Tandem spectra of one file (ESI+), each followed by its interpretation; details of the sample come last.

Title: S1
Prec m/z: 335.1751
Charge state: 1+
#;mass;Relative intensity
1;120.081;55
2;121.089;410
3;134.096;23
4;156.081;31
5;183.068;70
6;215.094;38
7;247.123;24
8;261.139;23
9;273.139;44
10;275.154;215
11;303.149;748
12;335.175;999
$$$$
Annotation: Composition C21H23N2O2+; not identified further. Confidence 1.00. Retention 3.9 min.
Chance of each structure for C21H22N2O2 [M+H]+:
  C=CC12C=CCN3CCC4(C(=C(C(=O)OC)C1)Nc1ccccc14)C32, p=0.14
  none of these, p=0.86

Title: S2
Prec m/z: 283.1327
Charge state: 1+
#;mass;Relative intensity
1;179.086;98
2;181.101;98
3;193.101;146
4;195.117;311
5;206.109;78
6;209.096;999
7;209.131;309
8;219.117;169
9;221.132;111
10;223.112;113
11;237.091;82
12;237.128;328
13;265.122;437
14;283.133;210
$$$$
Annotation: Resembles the [M+H-H2O]+ spectrum of Gibberellic acid (C=C1CC23CC1(O)CCC2C12C=CC(O)C(C)(C(=O)O1)C2C3C(=O)O, m/z 329.1384); the precursor differs by -CH2O2. Ion formula C18H19O3+. The formula is firmer than the structure. Retention 3.9 min.

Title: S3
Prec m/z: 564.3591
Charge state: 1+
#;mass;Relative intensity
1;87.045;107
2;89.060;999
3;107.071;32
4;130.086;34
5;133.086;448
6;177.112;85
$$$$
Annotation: Tentative: dodecaethylene glycol (C24H50O13, [M+NH4]+), OCCOCCOCCOCCOCCOCCOCCOCCOCCOCCOCCOCCO, or a close isomer. Retention 4.1 min.

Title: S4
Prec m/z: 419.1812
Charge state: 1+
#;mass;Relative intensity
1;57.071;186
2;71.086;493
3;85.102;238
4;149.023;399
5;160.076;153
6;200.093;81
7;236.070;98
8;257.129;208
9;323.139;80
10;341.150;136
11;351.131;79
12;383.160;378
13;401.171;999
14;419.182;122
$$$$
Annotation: Composition C21H27N2O7+; not identified further. Confidence 0.92. Retention 3.8 min.

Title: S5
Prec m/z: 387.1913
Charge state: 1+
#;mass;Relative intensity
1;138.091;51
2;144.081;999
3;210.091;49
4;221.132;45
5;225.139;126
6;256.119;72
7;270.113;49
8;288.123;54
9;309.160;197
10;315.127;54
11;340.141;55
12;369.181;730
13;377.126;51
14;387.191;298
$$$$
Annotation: C21H27N2O5+; most likely C21H26N2O5 as [M+H]+. No structure assigned. Confidence 0.93. Retention 3.9 min.

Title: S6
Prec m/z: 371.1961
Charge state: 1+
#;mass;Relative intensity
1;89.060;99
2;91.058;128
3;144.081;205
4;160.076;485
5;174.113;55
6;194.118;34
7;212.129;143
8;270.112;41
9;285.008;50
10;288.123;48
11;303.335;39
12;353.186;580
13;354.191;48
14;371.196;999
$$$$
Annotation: Ion formula probably C21H27N2O4+. Confidence 0.72. Retention 3.6 min.
Chance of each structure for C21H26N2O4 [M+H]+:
  COC(=O)C1C(O)CCC2CN3CCC4(O)C(=Nc5ccccc54)C3CC21, p=0.25
  CCC1CN2CCC3(O)C(=Nc4ccccc43)C2CC1C(=COC)C(=O)O, p=0.18
  COC(=O)C1COC(C)C2CN3CCC4(O)C(=Nc5ccccc54)C3CC12 (in silico), p=0.03
  none of these, p=0.54

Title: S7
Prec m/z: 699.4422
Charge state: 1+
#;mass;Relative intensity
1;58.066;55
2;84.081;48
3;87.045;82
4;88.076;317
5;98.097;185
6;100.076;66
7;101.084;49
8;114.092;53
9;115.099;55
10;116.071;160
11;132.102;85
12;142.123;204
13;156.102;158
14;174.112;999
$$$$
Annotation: [M+H]+ of C36H62N2O11; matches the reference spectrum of OC1C(OC2C(CC=O)CC(C)C(OC3CCC(N(C)C)C(C)O3)C=CC=CCC(C)OC(=O)CC(O)C2OC)OC(C)C(O)C1N(C)C. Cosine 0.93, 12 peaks. Retention 3.8 min.

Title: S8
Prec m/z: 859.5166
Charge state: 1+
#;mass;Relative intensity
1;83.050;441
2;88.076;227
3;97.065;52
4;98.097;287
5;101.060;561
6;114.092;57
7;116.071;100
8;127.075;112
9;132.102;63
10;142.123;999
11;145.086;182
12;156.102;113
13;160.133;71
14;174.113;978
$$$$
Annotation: Composition C43H75N2O15+; not identified further. Class: Organooxygen compounds. Confidence 1.00. Retention 3.3 min.

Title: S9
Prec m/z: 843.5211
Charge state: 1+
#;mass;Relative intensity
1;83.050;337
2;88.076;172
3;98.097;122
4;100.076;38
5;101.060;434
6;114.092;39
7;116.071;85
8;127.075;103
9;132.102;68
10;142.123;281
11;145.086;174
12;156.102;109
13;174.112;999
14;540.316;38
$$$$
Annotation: Spiramycin, C43H74N2O14, [M+H]+, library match (level 2). SMILES COC1C(O)CC(=O)OC(C)CC=CC=CC(OC2CCC(N(C)C)C(C)O2)C(C)CC(CC=O)C1OC1OC(C)C(OC2CC(C)(O)C(O)C(C)O2)C(N(C)C)C1O. (Organic oxygen compounds > Organooxygen compounds). Retention 3.9 min.

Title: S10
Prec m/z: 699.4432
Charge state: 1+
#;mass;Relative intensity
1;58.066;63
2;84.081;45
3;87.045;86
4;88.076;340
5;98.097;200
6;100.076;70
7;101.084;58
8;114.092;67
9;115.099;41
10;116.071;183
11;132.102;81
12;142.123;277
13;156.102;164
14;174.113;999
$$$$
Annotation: Level 2: C36H62N2O11 | [M+H]+ | COC1C(O)CC(=O)OC(C)CC=CC=CC(OC2CCC(N(C)C)C(C)O2)C(C)CC(CC=O)C1OC1OC(C)C(O)C(N(C)C)C1O. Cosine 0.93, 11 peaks. Retention 3.5 min.

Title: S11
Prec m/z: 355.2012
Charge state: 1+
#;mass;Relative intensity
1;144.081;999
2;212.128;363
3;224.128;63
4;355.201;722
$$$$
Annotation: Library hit: Yohimbine; C21H26N2O3; [M+H]+; O(C)C(=O)C1C(O)CCC2CN3CCc4c([nH]c5ccccc45)C3CC21. Retention 3.6 min.

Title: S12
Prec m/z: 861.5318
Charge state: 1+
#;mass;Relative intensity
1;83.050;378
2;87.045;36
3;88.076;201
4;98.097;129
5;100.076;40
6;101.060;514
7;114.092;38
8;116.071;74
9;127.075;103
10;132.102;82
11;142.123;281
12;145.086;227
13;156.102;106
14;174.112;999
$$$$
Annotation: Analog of Spiramycin (COC1C(O)CC(=O)OC(C)CC=CC=CC(OC2CCC(N(C)C)C(C)O2)C(C)CC(CC=O)C1OC1OC(C)C(OC2CC(C)(O)C(O)C(C)O2)C(N(C)C)C1O); mass difference +18.0106, +H2O. That gives C43H77N2O15+. Probably water added: a hydrated form, or a less dehydrated ion of the same compound; the site is not known. The scaffold is a hypothesis. Retention 3.9 min.

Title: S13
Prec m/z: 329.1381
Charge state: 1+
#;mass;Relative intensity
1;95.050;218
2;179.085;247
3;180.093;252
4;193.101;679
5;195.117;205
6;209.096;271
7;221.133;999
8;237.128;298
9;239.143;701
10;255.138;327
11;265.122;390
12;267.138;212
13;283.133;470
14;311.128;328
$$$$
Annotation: Composition C19H21O5+; not identified further. Class: Prenol lipids. Confidence 1.00. Retention 3.9 min.

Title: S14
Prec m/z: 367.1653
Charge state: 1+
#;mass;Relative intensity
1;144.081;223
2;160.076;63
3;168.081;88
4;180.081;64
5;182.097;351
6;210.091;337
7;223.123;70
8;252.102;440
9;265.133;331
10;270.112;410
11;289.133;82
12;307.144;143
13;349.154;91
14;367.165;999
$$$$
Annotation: C21H23N2O4+; most likely C21H22N2O4 as [M+H]+. No structure assigned. Confidence 0.86. Retention 3.6 min.

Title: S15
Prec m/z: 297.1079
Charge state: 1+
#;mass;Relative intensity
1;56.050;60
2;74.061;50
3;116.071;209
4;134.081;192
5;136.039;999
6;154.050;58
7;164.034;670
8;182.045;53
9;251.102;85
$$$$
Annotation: Tentative: methyl 2-[(3-formamido-2-hydroxybenzoyl)amino]-3-hydroxybutanoate (C13H16N2O6, [M+H]+), COC(=O)C(NC(=O)c1cccc(NC=O)c1O)C(C)O, or a close isomer. Retention 4.1 min.

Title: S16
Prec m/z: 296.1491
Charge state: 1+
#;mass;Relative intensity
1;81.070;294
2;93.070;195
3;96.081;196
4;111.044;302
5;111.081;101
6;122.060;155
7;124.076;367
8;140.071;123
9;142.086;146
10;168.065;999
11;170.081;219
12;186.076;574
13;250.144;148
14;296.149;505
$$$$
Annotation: Composition C15H22NO5+; not identified further. Confidence 1.00. Retention 3.3 min.

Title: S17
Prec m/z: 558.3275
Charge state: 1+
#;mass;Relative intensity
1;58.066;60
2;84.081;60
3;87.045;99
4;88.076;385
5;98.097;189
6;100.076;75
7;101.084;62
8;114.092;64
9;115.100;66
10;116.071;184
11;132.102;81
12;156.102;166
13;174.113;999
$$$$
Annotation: Composition C28H48NO10+; not identified further. Class: Organooxygen compounds. Confidence 0.99. Retention 3.8 min.

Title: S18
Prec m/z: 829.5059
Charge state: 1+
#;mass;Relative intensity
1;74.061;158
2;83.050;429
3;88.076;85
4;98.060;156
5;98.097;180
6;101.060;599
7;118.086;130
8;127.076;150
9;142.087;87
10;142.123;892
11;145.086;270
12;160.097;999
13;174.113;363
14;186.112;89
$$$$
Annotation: Level 3: related to the [M+H]+ ion of Spiramycin, COC1C(O)CC(=O)OC(C)CC=CC=CC(OC2CCC(N(C)C)C(C)O2)C(C)CC(CC=O)C1OC1OC(C)C(OC2CC(C)(O)C(O)C(C)O2)C(N(C)C)C1O, with -CH2 (-14.0157 Da). Likely C42H72N2O14, observed as [M+H]+. Reads as one CH2 fewer (demethylated form or lower homolog). Treat the relationship as a lead only. Retention 3.7 min.

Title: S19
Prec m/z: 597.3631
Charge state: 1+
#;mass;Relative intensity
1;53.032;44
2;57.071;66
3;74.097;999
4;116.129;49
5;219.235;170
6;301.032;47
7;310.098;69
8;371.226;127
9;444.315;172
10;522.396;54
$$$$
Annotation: No annotation. Retention 3.2 min.

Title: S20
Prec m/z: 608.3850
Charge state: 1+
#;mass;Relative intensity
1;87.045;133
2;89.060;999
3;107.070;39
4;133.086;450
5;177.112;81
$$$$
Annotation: Best structure, with high confidence: HO-PEG13-OH, OCCOCCOCCOCCOCCOCCOCCOCCOCCOCCOCCOCCOCCO (C26H54O14, [M+NH4]+). Class: Organooxygen compounds. Confidence 0.97. Retention 3.9 min.
Chance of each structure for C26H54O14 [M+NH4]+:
  HO-PEG13-OH, OCCOCCOCCOCCOCCOCCOCCOCCOCCOCCOCCOCCOCCO, p=0.97
  none of these, p=0.03

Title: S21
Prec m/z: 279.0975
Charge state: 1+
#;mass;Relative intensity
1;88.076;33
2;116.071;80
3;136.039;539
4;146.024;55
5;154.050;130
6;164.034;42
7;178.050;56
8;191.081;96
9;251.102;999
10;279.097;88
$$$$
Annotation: Composition C13H15N2O5+; not identified further. Confidence 0.99. Retention 4.1 min.
Chance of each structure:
  COC(=O)C(NC(=O)c1cccc(NC=O)c1O)C(C)O as [M+H-H2O]+, p=0.17
  COC(=O)C1N=C(c2cccc(NC=O)c2O)OC1C as [M+H]+ (in silico), p=0.05
  CC1COC(=O)C1NC(=O)c1cccc(NC=O)c1O as [M+H]+ (in silico), p=0.03
  none of these, p=0.75

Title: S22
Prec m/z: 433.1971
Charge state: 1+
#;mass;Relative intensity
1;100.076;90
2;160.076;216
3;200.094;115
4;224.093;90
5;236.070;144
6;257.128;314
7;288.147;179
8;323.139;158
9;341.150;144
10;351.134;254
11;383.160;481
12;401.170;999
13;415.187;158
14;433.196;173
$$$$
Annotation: C22H29N2O7+; most likely C22H28N2O7 as [M+H]+. No structure assigned. Class: Indoles and derivatives. Confidence 0.95. Retention 3.2 min.

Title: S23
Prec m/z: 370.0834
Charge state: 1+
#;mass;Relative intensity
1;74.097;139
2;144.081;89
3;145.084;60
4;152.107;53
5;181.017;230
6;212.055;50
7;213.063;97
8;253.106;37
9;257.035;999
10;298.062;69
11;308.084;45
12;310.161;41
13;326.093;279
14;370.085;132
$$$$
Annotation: C16H17N3NaO4S+; most likely C16H17N3O4S as [M+Na]+. No structure assigned. Class: Lactams. Confidence 0.95. Retention 3.5 min.

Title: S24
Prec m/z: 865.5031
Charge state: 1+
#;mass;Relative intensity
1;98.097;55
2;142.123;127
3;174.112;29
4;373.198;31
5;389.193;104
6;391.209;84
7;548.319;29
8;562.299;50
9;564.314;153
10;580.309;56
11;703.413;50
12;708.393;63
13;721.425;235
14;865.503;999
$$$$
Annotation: [M+Na]+ of Spiramycin (C43H74N2O14); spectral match. COC1C(O)CC(=O)OC(C)CC=CC=CC(OC2CCC(N(C)C)C(C)O2)C(C)CC(CC=O)C1OC1OC(C)C(OC2CC(C)(O)C(O)C(C)O2)C(N(C)C)C1O. Retention 3.8 min.

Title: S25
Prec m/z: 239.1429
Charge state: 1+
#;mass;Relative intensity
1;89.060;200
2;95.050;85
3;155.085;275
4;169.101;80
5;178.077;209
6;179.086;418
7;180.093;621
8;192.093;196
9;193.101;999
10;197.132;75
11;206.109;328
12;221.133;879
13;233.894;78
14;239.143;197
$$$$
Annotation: Composition C17H19O+; not identified further. Confidence 1.00. Retention 3.9 min.

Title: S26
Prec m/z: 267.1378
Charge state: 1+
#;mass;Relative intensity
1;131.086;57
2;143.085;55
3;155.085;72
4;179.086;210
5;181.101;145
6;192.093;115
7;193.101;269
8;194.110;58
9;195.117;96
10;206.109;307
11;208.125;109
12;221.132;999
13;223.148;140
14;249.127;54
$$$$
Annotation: Composition C18H19O2+; not identified further. Confidence 1.00. Retention 3.9 min.

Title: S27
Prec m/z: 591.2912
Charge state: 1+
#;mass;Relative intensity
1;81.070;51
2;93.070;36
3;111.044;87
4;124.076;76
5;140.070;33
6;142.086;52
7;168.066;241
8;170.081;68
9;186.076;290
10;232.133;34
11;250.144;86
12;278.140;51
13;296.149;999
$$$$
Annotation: Composition C30H43N2O10+; not identified further. Class: Carboxylic acids and derivatives. Confidence 0.98. Retention 3.3 min.

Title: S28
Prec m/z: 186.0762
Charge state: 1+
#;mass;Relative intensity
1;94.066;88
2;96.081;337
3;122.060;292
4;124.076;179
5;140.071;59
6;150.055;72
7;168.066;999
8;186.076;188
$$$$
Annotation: Composition C8H12NO4+; not identified further. Confidence 1.00. Retention 3.3 min.

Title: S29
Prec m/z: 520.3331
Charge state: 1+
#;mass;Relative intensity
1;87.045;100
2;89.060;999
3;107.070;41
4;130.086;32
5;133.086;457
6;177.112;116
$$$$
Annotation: Neutral formula C22H46O12 ([M+NH4]+); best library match undecaethylene glycol, SMILES OCCOCCOCCOCCOCCOCCOCCOCCOCCOCCOCCO. Retention 3.6 min.

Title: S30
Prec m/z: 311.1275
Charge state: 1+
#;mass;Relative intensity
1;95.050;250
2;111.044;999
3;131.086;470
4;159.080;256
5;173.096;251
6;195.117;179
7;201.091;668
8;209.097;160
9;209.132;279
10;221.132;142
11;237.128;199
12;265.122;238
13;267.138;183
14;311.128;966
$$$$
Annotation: Composition C19H19O4+; not identified further. Confidence 1.00. Retention 3.9 min.

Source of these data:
MS platform: Q Exactive HF
Preparation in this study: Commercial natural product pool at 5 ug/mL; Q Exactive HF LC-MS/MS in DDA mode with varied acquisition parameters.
This injection: material: commercial natural products pool; method: DDA, AGC target 1E6; dose: 5 ug/mL
Study: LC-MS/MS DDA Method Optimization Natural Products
Keywords: Natural compounds, Parameters, DDA
Accession: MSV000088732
